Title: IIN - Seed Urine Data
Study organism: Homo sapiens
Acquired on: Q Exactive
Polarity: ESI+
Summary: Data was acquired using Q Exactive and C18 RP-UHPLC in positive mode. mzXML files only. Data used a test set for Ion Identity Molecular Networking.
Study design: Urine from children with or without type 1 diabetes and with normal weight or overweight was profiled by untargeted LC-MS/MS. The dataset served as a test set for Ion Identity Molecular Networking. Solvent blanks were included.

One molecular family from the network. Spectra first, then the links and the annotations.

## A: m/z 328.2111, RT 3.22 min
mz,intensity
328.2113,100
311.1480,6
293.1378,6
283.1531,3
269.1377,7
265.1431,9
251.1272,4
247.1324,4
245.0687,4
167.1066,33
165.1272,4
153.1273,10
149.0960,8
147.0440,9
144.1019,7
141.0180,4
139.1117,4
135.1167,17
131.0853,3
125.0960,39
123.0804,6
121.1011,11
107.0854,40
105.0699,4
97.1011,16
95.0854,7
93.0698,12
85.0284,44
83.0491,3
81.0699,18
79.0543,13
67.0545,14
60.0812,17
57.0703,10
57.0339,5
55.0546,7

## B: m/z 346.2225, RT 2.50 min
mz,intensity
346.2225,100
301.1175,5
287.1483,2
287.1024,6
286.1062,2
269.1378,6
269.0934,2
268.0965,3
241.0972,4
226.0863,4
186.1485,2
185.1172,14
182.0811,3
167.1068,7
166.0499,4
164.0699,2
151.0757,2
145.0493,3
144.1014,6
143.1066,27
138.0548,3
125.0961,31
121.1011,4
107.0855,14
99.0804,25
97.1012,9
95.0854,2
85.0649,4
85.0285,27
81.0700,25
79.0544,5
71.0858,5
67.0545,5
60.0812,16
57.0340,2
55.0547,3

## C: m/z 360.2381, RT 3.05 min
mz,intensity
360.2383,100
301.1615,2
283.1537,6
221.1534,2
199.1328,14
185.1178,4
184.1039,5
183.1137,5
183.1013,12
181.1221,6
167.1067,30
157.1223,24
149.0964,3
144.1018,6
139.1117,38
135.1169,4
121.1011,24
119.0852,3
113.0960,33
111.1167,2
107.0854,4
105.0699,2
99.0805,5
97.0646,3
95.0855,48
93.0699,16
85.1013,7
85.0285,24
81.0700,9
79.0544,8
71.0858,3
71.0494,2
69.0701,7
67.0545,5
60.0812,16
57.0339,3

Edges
A to C: +32.0269, +CH4O
B to C: +14.0155, +CH2

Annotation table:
A: CAR 10:2;O, C17H29NO5, [M+H]+; acylcarnitine by its class-specific fragments.
C: [M+H]+ of CAR 11:1;O2, C18H33NO6 (rule-based lipid annotation). Only the carbons, unsaturation and extra oxygens of the chain are known.
B: Level 3: CAR 10:1;O2 | C17H31NO6 | [M+H]+.
